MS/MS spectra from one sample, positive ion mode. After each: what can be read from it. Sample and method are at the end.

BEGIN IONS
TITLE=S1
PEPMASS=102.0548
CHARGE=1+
56.049 999 C3H6N+ (CH2O2 lost)
60.081 352
62.070 168
102.055 231 precursor
END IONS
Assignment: Composition C4H8NO2+; not identified further. May be an in-source fragment. It comes off at 844 s. Energy setting: 50.

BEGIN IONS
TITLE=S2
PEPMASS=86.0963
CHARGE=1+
41.038 73 C3H5+ (C2H7N lost)
42.018 21
43.054 55 C3H7+ (C2H5N lost)
44.049 243 C2H6N+ (C3H6 lost)
58.065 37 C3H8N+ (C2H4 lost)
65.029 22
69.070 156 C5H9+ (NH3 lost)
86.096 999 precursor
END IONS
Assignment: Composition C5H12N+; not identified further. May be an in-source fragment. It comes off at 843 s. Energy setting: 50.

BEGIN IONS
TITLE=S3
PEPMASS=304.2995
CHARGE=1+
58.065 401 C3H8N+
91.054 999 C7H7+
169.034 25
212.237 231 C14H30N+ (C7H8 lost)
304.299 321 precursor
END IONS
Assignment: Benzododecinium, CCCCCCCCCCCC[N+](C)(C)Cc1ccccc1 or a close isomer (C21H38N, [M]+). Likely class: Benzene and substituted derivatives. It comes off at 844 s. Energy setting: 50.
Possible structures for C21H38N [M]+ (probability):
Benzododecinium, CCCCCCCCCCCC[N+](C)(C)Cc1ccccc1: 0.97
other: 0.03

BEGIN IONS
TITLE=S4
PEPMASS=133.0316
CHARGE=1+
44.979 350 CHS+ (C4H8O2 lost)
61.011 999 C2H5S+ (C3H4O2 lost)
63.058 257
85.011 288 C4H5S+ (CH4O2 lost)
87.026 942 C4H7S+ (CH2O2 lost)
133.032 568 precursor
END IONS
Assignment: Composition C5H9O2S+; not identified further. It comes off at 843 s. Energy setting: 50.

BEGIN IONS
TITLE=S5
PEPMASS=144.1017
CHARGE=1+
64.008 364
70.065 397 C4H8N+ (C3H6O2 lost)
98.060 529 C5H8NO+ (C2H6O lost)
98.097 999 C6H12N+ (CH2O2 lost)
END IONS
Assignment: Composition C7H14NO2+; not identified further. Likely class: Carboxylic acids and derivatives. It comes off at 845 s. Energy setting: 50.

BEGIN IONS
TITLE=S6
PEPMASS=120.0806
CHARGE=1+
56.049 278 C3H6N+ (C5H4 lost)
72.917 50
74.060 302
91.055 83 C7H7+ (CH3N lost)
93.070 60 C7H9+ (HCN lost)
103.054 515 C8H7+ (NH3 lost)
120.081 999 precursor
END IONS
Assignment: Composition C8H10N+; not identified further. It comes off at 844 s. Energy setting: 50.

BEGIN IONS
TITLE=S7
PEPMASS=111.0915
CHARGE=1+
44.973 191
70.065 284 C4H8N+ (C2H3N lost)
70.887 198
82.053 291
83.060 347 C4H7N2+ (C2H4 lost)
111.091 999 precursor
END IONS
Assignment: Composition C6H11N2+; not identified further. It comes off at 843 s. Energy setting: 50.

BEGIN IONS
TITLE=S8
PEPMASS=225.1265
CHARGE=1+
52.929 145
58.065 999 C3H8N+
59.019 148
84.044 449 C4H6NO+
86.097 360 C5H12N+
101.122 148
168.070 482 C5H14NO3S+ (C3H7N lost)
225.126 481 precursor
END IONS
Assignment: Composition C8H21N2O3S+; not identified further. Likely class: Organic sulfonic acids and derivatives. It comes off at 843 s. Energy setting: 50.
Possible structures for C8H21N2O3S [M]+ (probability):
3-aminopropyl-dimethyl-(3-sulfopropyl)azanium, C[N+](C)(CCCN)CCCS(=O)(=O)O: 0.30
other: 0.70

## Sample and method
Mass spectrometer: Thermo Orbitrap Exploris 240
Run type: blank
Sample: material: Bacterial cells
Title: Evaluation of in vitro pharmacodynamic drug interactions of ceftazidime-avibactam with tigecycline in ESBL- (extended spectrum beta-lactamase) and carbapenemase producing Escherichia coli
